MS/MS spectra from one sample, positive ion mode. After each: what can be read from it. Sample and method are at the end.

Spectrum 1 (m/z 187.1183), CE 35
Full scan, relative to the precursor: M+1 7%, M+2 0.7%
	187.1182: 13 "C7H15N4O2+ (precursor)"
	160.1074: 16 "C6H14N3O2+ (loss of HCN)"
	159.1234: 6 "C6H15N4O+ (loss of CO)"
	142.0969: 10 "C6H12N3O+ (loss of CH3NO)"
	141.1129: 25 "C6H13N4+ (loss of CH2O2)"
	100.0752: 100 "C5H10NO+ (loss of C2H5N3O)"
	99.0912: 10 "C5H11N2+ (loss of C2H4N2O2)"
	82.0647: 14 "C5H8N+ (loss of C2H7N3O2)"
	57.0696: 10 "C4H9+ (loss of C3H6N4O2)"
	55.0539: 8 "C4H7+ (loss of C3H8N4O2)"
ID: Composition C7H15N4O2+; not identified further. RT 5.9 min.

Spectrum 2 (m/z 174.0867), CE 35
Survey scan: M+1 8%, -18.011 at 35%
	174.0863: 9 "C6H12N3O3+ (precursor)"
	156.0760: 100 "C6H10N3O2+ (loss of H2O)"
	142.0604: 26 "C5H8N3O2+ (loss of CH4O)"
	114.0656: 6 "C4H8N3O+ (loss of C2H4O2)"
	114.0545: 6 "C5H8NO2+ (loss of CH4N2O)"
	99.0546: 12 "C4H7N2O+ (loss of C2H5NO2)"
	72.0440: 16 "C3H6NO+ (loss of C3H6N2O2)"
	60.0552: 10
	55.0175: 5 "C3H3O+ (loss of C3H9N3O2)"
	54.0335: 13 "C3H4N+ (loss of C3H8N2O3)"
ID: Likely formula C6H11N3O3 ([M+H]+, ion C6H12N3O3+). RT 6.0 min.

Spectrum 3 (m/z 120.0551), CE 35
	120.0550: 100 "C6H6N3+ (precursor)"
	93.0442: 6 "C5H5N2+ (loss of HCN)"
	83.0811: 2
	69.0985: 2
	66.0336: 3 "C4H4N+ (loss of C2H2N2)"
	52.9851: 2
ID: Likely formula C6H5N3 ([M+H]+, ion C6H6N3+). RT 6.0 min.
Chance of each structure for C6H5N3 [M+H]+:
- 0.13 imidazo[1,2-a]pyrazine, c1cn2ccnc2cn1
- 0.06 1H-imidazo[4,5-b]pyridine, c1cnc2nc[nH]c2c1
- 0.06 3-aminopyridine-2-carbonitrile, N#Cc1ncccc1N
- 0.75 something else

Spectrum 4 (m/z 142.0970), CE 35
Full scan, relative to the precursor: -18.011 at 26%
	142.0968: 100 "C6H12N3O+ (precursor)"
	133.1482: 6
	124.0863: 40 "C6H10N3+ (loss of H2O)"
	100.0752: 75 "C5H10NO+ (loss of CH2N2)"
	98.0708: 10 "C4H8N3+ (loss of C2H4O)"
	96.0551: 8 "C4H6N3+ (loss of C2H6O)"
	82.0646: 20 "C5H8N+ (loss of CH4N2O)"
	79.0539: 7
	78.8765: 6
	70.0646: 7 "C4H8N+ (loss of C2H4N2O)"
ID: Likely formula C6H11N3O ([M+H]+, ion C6H12N3O+). RT 6.0 min.

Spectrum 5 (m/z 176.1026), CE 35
	176.1021: 43 "C6H14N3O3+ (precursor)"
	159.0757: 20 "C6H11N2O3+ (loss of NH3)"
	117.0540: 26 "C5H9O3+ (loss of CH5N3)"
	116.0700: 12 "C5H10NO2+ (loss of CH4N2O)"
	102.0657: 11 "C3H8N3O+ (loss of C3H6O2)"
	102.0543: 14 "C4H8NO2+ (loss of C2H6N2O)"
	99.0435: 10 "C5H7O2+ (loss of CH7N3O)"
	85.0279: 11 "C4H5O2+ (loss of C2H9N3O)"
	84.0439: 100 "C4H6NO+ (loss of C2H8N2O2)"
	56.0491: 28 "C3H6N+ (loss of C3H8N2O3)"
ID: Likely formula C6H13N3O3 ([M+H]+, ion C6H14N3O3+). RT 6.0 min.
Chance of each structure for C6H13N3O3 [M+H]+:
- 0.13 COC(=O)CC(O)CN=C(N)N (in silico)
- 0.87 something else

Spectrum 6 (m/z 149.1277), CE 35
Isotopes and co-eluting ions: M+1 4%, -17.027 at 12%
	149.1277: 2 "C6H17N2O2+ (precursor)"
	88.0752: 67 "C4H10NO+ (loss of C2H7NO)"
	72.0804: 3
	71.0725: 100
	70.0647: 2
	58.0648: 7 "C3H8N+ (loss of C3H9NO2)"
	56.0491: 13 "C3H6N+ (loss of C3H11NO2)"
ID: Composition C6H17N2O2+; not identified further. RT 6.2 min.

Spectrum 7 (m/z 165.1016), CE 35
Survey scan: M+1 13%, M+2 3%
	165.1015: 100 "C9H13N2O+ (precursor)"
	147.0909: 4 "C9H11N2+ (loss of H2O)"
	137.1066: 4 "C8H13N2+ (loss of CO)"
	137.0704: 11 "C7H9N2O+ (loss of C2H4)"
	109.0754: 18 "C6H9N2+ (loss of C3H4O)"
	109.0434: 2
	92.0313: 2
	70.0648: 4 "C4H8N+ (loss of C5H5NO)"
	68.0490: 3 "C4H6N+ (loss of C5H7NO)"
	54.0337: 2 "C3H4N+ (loss of C6H9NO)"
ID: Likely formula C9H12N2O ([M+H]+, ion C9H13N2O+). RT 6.3 min.

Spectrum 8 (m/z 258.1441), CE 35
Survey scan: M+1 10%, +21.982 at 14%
	258.1463: 3 "C11H20N3O4+ (precursor)"
	245.1653: 2
	212.1416: 3
	169.0963: 7 "C8H13N2O2+ (loss of C3H7NO2)"
	161.0915: 3
	141.1015: 24 "C7H13N2O+ (loss of C4H7NO3)"
	98.9361: 2
	70.0647: 100 "C4H8N+ (loss of C7H12N2O4)"
	69.9000: 2
ID: Likely formula C11H19N3O4 ([M+H]+, ion C11H20N3O4+). Likely class: Carboxylic acids and derivatives. RT 6.3 min.
Chance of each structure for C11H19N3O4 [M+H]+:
- 0.46 Pro-Ala-Ala, CC(NC(=O)C(C)NC(=O)C1CCCN1)C(=O)O
- 0.54 something else

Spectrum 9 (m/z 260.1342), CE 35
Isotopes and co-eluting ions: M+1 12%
	260.1343: 100 "C9H18N5O4+ (precursor)"
	226.0813: 14
	215.1131: 17 "C8H15N4O3+ (loss of CH3NO)"
	201.0862: 50 "C8H13N2O4+ (loss of CH5N3)"
	141.0652: 64 "C6H9N2O2+ (loss of C3H9N3O2)"
	128.0700: 15 "C6H10NO2+ (loss of C3H8N4O2)"
	113.0592: 24 "C6H9O2+ (loss of C3H9N5O2)"
	88.0387: 13 "C3H6NO2+ (loss of C6H12N4O2)"
	85.0645: 11 "C5H9O+ (loss of C4H9N5O3)"
	70.0647: 53 "C4H8N+ (loss of C5H10N4O4)"
ID: C9H18N5O4+ fits the precursor and fragments; [M+H]+ of C9H17N5O4. Structure not assigned. RT 6.5 min.

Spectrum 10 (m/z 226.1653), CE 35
	226.1660: 100 "C10H20N5O+ (precursor)"
	209.1393: 38 "C10H17N4O+ (loss of NH3)"
	192.1127: 81
	167.1171: 52 "C9H15N2O+ (loss of CH5N3)"
	157.1078: 100 "C6H13N4O+ (loss of C4H7N)"
	125.0704: 55 "C6H9N2O+ (loss of C4H11N3)"
	98.0598: 56 "C5H8NO+ (loss of C5H12N4)"
	91.1034: 31
	88.8926: 33
	70.0649: 48 "C4H8N+ (loss of C6H12N4O)"
ID: Best ion formula, uncertain: C10H20N5O+. RT 6.5 min.

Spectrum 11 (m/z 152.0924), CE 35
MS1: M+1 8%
	152.0924: 100 "C6H10N5+ (precursor)"
	134.0595: 2
	110.0707: 26 "C5H8N3+ (loss of CH2N2)"
	85.0755: 7 "C4H9N2+ (loss of C2HN3)"
	85.0504: 3
	73.0810: 2
	68.0490: 2 "C4H6N+ (loss of C2H4N4)"
	68.0239: 2
	54.9826: 2
	51.0169: 2
ID: Likely formula C6H9N5 ([M+H]+, ion C6H10N5+). RT 6.5 min.
Chance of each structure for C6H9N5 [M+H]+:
- 0.07 6-cyclopropyl-1,3,5-triazine-2,4-diamine, Nc1nc(N)nc(C2CC2)n1
- 0.06 6-prop-1-en-2-yl-1,3,5-triazine-2,4-diamine, C=C(C)c1nc(N)nc(N)n1
- 0.03 N=c1nc(N)nc2n1CCC2 (in silico)
- 0.84 something else

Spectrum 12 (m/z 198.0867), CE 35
	198.0866: 19 "C8H12N3O3+ (precursor)"
	193.7884: 6
	170.0919: 11 "C7H12N3O2+ (loss of CO)"
	154.8385: 6
	91.0537: 35 "C7H7+ (loss of CH5N3O3)"
	86.0595: 100 "C4H8NO+ (loss of C4H4N2O2)"
	68.0491: 24 "C4H6N+ (loss of C4H6N2O3)"
ID: Composition C8H12N3O3+; not identified further. RT 6.7 min.

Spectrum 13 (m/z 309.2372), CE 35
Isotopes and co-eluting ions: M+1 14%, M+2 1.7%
	160.1324: 100 "C8H18NO2+ (loss of C6H15NO3)"
	142.1219: 12 "C8H16NO+ (loss of C6H17NO4)"
	102.0908: 5 "C5H12NO+"
	84.0803: 9 "C5H10N+"
	59.0487: 6 "C3H7O+"
ID: Likely formula C14H32N2O5 ([M+H]+, ion C14H33N2O5+). RT 6.7 min.
Chance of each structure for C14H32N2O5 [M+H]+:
- 0.12 CC(O)CN(CC[N+]([O-])(CC(C)O)CC(C)O)CC(C)O (in silico)
- 0.06 CC(O)CN(CCN(CC(C)O)CC(O)CO)CC(C)O (in silico)
- 0.82 something else

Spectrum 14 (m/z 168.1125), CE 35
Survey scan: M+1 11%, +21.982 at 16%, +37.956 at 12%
	168.1123: 100 "C8H14N3O+ (precursor)"
	140.1176: 12 "C7H14N3+ (loss of CO)"
	136.9326: 6
	123.0911: 21 "C7H11N2+ (loss of CH3NO)"
	114.9452: 6
	100.0030: 6
	97.0755: 12 "C5H9N2+ (loss of C3H5NO)"
	96.0802: 19 "C6H10N+ (loss of C2H4N2O)"
	71.0599: 6 "C3H7N2+ (loss of C5H7NO)"
	70.0647: 71 "C4H8N+ (loss of C4H6N2O)"
ID: Composition C8H14N3O+; not identified further. RT 6.7 min.

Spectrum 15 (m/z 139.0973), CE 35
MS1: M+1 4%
	139.0971: 75 "C6H11N4+ (precursor)"
	124.0988: 4
	123.0909: 4
	121.0391: 4
	97.0755: 100 "C5H9N2+ (loss of CH2N2)"
	82.0520: 6
	80.0490: 12 "C5H6N+ (loss of CH5N3)"
	70.0647: 15 "C4H8N+ (loss of C2H3N3)"
	68.0491: 5 "C4H6N+ (loss of C2H5N3)"
	56.0491: 6 "C3H6N+ (loss of C3H5N3)"
ID: Likely formula C6H10N4 ([M+H]+, ion C6H11N4+). RT 6.7 min.
Chance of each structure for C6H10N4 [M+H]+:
- 0.10 3,5-dimethylpyrazole-1-carboximidamide, Cc1cc(C)n(C(=N)N)n1
- 0.04 1,7-dimethyl-3H-1,3,5-triazepin-2-imine, CC1=CN=CNC(=N)N1C
- 0.86 something else

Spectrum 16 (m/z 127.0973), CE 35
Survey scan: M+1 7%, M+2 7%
	127.0972: 41 "C5H11N4+ (precursor)"
	110.0706: 13 "C5H8N3+ (loss of NH3)"
	85.0755: 100 "C4H9N2+ (loss of CH2N2)"
	68.0491: 18 "C4H6N+ (loss of CH5N3)"
ID: Likely formula C5H10N4 ([M+H]+, ion C5H11N4+). Likely class: Organonitrogen compounds. RT 6.7 min.
Chance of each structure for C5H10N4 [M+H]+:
- 0.31 2-(3-cyanopropyl)guanidine, N#CCCCN=C(N)N
- 0.04 5,6-dihydro-1H-pyridazine-2-carboximidamide, N=C(N)N1C=CCCN1
- 0.65 something else

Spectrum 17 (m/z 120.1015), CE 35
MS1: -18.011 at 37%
	120.1013: 62 "C5H14NO2+ (precursor)"
	102.0908: 100 "C5H12NO+ (loss of H2O)"
	68.1014: 3
	60.0803: 6 "C3H10N+ (loss of C2H4O2)"
	59.0726: 18
	58.0648: 18 "C3H8N+ (loss of C2H6O2)"
ID: Composition C5H14NO2+; not identified further. Likely class: Organonitrogen compounds. RT 6.8 min.
Chance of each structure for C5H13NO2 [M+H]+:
- 0.47 1-hydroxy-2-(trimethylazaniumyl)ethanolate, C[N+](C)(C)CC([O-])O
- 0.53 something else

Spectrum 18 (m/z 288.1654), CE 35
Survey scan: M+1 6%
	288.1654: 100 "C11H22N5O4+ (precursor)"
	254.1125: 9
	229.1172: 11 "C10H17N2O4+ (loss of CH5N3)"
	201.1225: 8 "C9H17N2O3+ (loss of C2H5N3O)"
	172.1072: 52 "C7H14N3O2+ (loss of C4H8N2O2)"
	130.0856: 27 "C6H12NO2+ (loss of C5H10N4O2)"
	114.0654: 7 "C4H8N3O+ (loss of C7H14N2O3)"
	112.0864: 15 "C5H10N3+ (loss of C6H12N2O4)"
	72.0440: 10 "C3H6NO+"
	70.0647: 49 "C4H8N+"
ID: Likely formula C11H21N5O4 ([M+H]+, ion C11H22N5O4+). Likely class: Carboxylic acids and derivatives. RT 6.9 min.

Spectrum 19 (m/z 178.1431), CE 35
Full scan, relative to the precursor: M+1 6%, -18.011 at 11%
	178.1430: 100 "C8H20NO3+ (precursor)"
	134.1169: 33 "C6H16NO2+ (loss of C2H4O)"
	119.0485: 12
	116.1065: 27 "C6H14NO+ (loss of C2H6O2)"
	102.0909: 20 "C5H12NO+ (loss of C3H8O2)"
	91.0537: 21 "C7H7+ (loss of CH13NO3)"
	88.0211: 7
	72.0804: 21 "C4H10N+ (loss of C4H10O3)"
	70.0647: 8 "C4H8N+ (loss of C4H12O3)"
	58.0649: 9 "C3H8N+ (loss of C5H12O3)"
ID: Composition C8H20NO3+; not identified further. RT 7.0 min.

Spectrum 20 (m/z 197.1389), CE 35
	197.1387: 4 "C9H17N4O+ (precursor)"
	164.9476: 3
	152.0811: 4
	145.1261: 4
	142.0090: 4
	138.0909: 8 "C8H12NO+ (loss of CH5N3)"
	112.0863: 23 "C5H10N3+ (loss of C4H7NO)"
	102.9260: 4
	81.0963: 3
	70.0647: 100 "C4H8N+ (loss of C5H9N3O)"
ID: Composition C9H17N4O+; not identified further. RT 7.0 min.

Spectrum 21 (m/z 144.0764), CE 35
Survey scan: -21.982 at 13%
	144.0761: 45 "C5H10N3O2+ (precursor)"
	138.9540: 9
	126.0658: 18 "C5H8N3O+ (loss of H2O)"
	116.0813: 21 "C4H10N3O+ (loss of CO)"
	114.0656: 100 "C4H8N3O+ (loss of CH2O)"
	83.9908: 8
	83.0602: 8 "C4H7N2+ (loss of CH3NO2)"
	74.0596: 74 "C3H8NO+ (loss of C2H2N2O)"
	72.0440: 12 "C3H6NO+ (loss of C2H4N2O)"
	56.0491: 25 "C3H6N+ (loss of C2H4N2O2)"
ID: Likely formula C5H9N3O2 ([M+H]+, ion C5H10N3O2+). RT 7.1 min.

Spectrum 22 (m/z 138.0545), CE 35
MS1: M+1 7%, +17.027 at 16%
	138.0543: 100 "C7H8NO2+ (precursor)"
	124.0389: 4 "C6H6NO2+ (loss of CH2)"
	110.0594: 4 "C6H8NO+ (loss of CO)"
	96.0439: 78 "C5H6NO+ (loss of C2H2O)"
	94.0646: 42 "C6H8N+ (loss of CO2)"
	79.0412: 4
	78.0334: 8 "C5H4N+ (loss of C2H4O2)"
	70.0874: 4
	58.9824: 4
	56.0128: 4
ID: Level 2: Homarine | C7H7NO2 | [M+H]+ | C[n+]1ccccc1C(=O)[O-]. RT 7.1 min.

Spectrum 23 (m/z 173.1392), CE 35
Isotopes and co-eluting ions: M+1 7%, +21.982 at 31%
	173.1389: 18 "C7H17N4O+ (precursor)"
	156.1122: 4 "C7H14N3O+ (loss of NH3)"
	114.0907: 100 "C6H12NO+ (loss of CH5N3)"
	113.1067: 16 "C6H13N2+ (loss of CH4N2O)"
	100.0751: 7 "C5H10NO+ (loss of C2H7N3)"
	58.0284: 52 "C2H4NO+ (loss of C5H13N3)"
	57.0696: 4 "C4H9+ (loss of C3H8N4O)"
ID: Likely formula C7H16N4O ([M+H]+, ion C7H17N4O+). Likely class: Carboxylic acids and derivatives. RT 7.2 min.
Chance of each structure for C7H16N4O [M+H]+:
- 0.43 5-(diaminomethylideneamino)-N-methylpentanamide, CNC(=O)CCCCN=C(N)N
- 0.57 something else

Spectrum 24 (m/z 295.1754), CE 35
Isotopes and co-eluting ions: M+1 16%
	226.1178: 46 "C10H16N3O3+ (loss of C4H7N)"
	169.0963: 27 "C8H13N2O2+ (loss of C6H10N2O)"
	141.1015: 28 "C7H13N2O+ (loss of C7H10N2O2)"
	127.0860: 43 "C6H11N2O+ (loss of C8H12N2O2)"
	125.1143: 8
	109.0931: 8
	89.0069: 7
	75.0861: 8
	70.0647: 100 "C4H8N+"
	59.9387: 7
ID: Likely formula C14H22N4O3 ([M+H]+, ion C14H23N4O3+). RT 7.4 min.

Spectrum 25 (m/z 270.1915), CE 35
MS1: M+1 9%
	270.1913: 100 "C12H24N5O2+ (precursor)"
	211.1431: 56 "C11H19N2O2+ (loss of CH5N3)"
	142.0968: 16 "C6H12N3O+ (loss of C6H12N2O)"
	129.1015: 29 "C6H13N2O+ (loss of C6H11N3O)"
	128.0811: 45 "C5H10N3O+ (loss of C7H14N2O)"
	112.0751: 15 "C6H10NO+ (loss of C6H14N4O)"
	100.0751: 24 "C5H10NO+ (loss of C7H14N4O)"
	98.0596: 18 "C5H8NO+ (loss of C7H16N4O)"
	86.0596: 25 "C4H8NO+ (loss of C8H16N4O)"
	72.0803: 33 "C4H10N+ (loss of C8H14N4O2)"
ID: Likely formula C12H23N5O2 ([M+H]+, ion C12H24N5O2+). Likely class: Carboxylic acids and derivatives. RT 7.5 min.
Chance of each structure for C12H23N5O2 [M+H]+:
- 0.13 NC(N)=NCCCCC(=O)NCC(=O)N1CCCC1 (in silico)
- 0.87 something else

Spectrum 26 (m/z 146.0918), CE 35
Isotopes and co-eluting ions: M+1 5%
	146.0917: 70 "C5H12N3O2+ (precursor)"
	128.0812: 9 "C5H10N3O+ (loss of H2O)"
	111.0548: 10 "C5H7N2O+ (loss of H2O + NH3)"
	104.0701: 11 "C4H10NO2+ (loss of CH2N2)"
	87.0629: 12
	87.0436: 90 "C4H7O2+ (loss of CH5N3)"
	86.0596: 100 "C4H8NO+ (loss of CH4N2O)"
	83.0598: 4 "C4H7N2+ (loss of CH5NO2)"
	69.0331: 13 "C4H5O+ (loss of CH7N3O)"
	60.0552: 23
ID: Likely formula C5H11N3O2 ([M+H]+, ion C5H12N3O2+). RT 7.5 min.
Chance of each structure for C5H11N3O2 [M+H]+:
- 0.40 4-guanidinobutanoic acid, NC(N)=NCCCC(=O)O
- 0.09 4-(hydrazinylmethylideneamino)butanoic acid, NN=CNCCCC(=O)O
- 0.51 something else

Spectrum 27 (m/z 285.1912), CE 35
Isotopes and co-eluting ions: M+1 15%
	285.1910: 8 "C13H25N4O3+ (precursor)"
	268.1639: 4 "C13H22N3O3+ (loss of NH3)"
	233.8989: 4
	211.1431: 12 "C11H19N2O2+ (loss of C2H6N2O)"
	188.1383: 6 "C8H18N3O2+ (loss of C5H7NO)"
	183.1484: 55 "C10H19N2O+ (loss of C3H6N2O2)"
	170.0697: 3
	134.9612: 4
	86.0959: 21 "C5H12N+ (loss of C8H13N3O3)"
	70.0647: 100 "C4H8N+"
ID: Putatively Melanostatin (C13H24N4O3, [M+H]+): CC(C)CC(NC(=O)C1CCCN1)C(=O)NCC(N)=O Stereochemistry is not determined. RT 7.6 min.

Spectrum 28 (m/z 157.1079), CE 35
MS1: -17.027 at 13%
	157.1076: 59 "C6H13N4O+ (precursor)"
	140.0814: 7 "C6H10N3O+ (loss of NH3)"
	114.1020: 27 "C5H12N3+ (loss of HNCO)"
	112.0863: 83 "C5H10N3+ (loss of CH3NO)"
	98.0630: 5
	98.0595: 24 "C5H8NO+ (loss of CH5N3)"
	97.0755: 45 "C5H9N2+ (loss of CH4N2O)"
	70.0647: 100 "C4H8N+ (loss of C2H5N3O)"
	60.0553: 10
	55.0540: 5
ID: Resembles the [M+H]+ spectrum of Arginine (N=C(N)NCCCC(N)C(=O)O, m/z 175.1190); the precursor differs by -H2O. Ion formula C6H13N4O+. The formula is firmer than the structure. RT 7.6 min.

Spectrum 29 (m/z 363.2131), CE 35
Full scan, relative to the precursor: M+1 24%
	363.2132: 100 "C17H27N6O3+ (precursor)"
	301.1646: 7 "C16H21N4O2+ (loss of CH6N2O)"
	259.1432: 19 "C15H19N2O2+ (loss of C2H8N4O)"
	182.0916: 7 "C8H12N3O2+ (loss of C9H15N3O)"
	177.1015: 8 "C10H13N2O+ (loss of C7H14N4O2)"
	165.1017: 8 "C9H13N2O+ (loss of C8H14N4O2)"
	120.0802: 72 "C8H10N+"
	112.0752: 10 "C6H10NO+"
	100.0753: 16 "C5H10NO+"
	82.0645: 6 "C5H8N+"
ID: Likely formula C17H26N6O3 ([M+H]+, ion C17H27N6O3+). RT 7.6 min.
Chance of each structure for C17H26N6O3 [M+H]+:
- 0.20 NC(=O)C(Cc1ccccc1)NC(=O)CNC(=O)CCCCN=C(N)N (in silico)
- 0.80 something else

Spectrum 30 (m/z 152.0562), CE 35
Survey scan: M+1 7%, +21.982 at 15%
	152.0560: 100 "C5H6N5O+ (precursor)"
	135.0295: 12 "C5H3N4O+ (loss of NH3)"
	134.0452: 4 "C5H4N5+ (loss of H2O)"
	128.0449: 14
	110.0343: 23 "C4H4N3O+ (loss of CH2N2)"
	109.0501: 3 "C4H5N4+ (loss of HNCO)"
	107.0347: 2
	82.0395: 3
	80.0239: 3
	55.0287: 5
ID: Level 2: guanine | C5H5N5O | [M+H]+ | Nc1nc(=O)c2[nH]cnc2[nH]1. RT 7.7 min.

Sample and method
Source: Homo sapiens
Acquired on: Obitrap ID-X Tribrid
Clinical group: deceased body donor
Material: tibial bone
Time: 834 days post-mortem
Method: HILIC, positive ESI, metabolomics
Decomposition stage: Skeletonised
Data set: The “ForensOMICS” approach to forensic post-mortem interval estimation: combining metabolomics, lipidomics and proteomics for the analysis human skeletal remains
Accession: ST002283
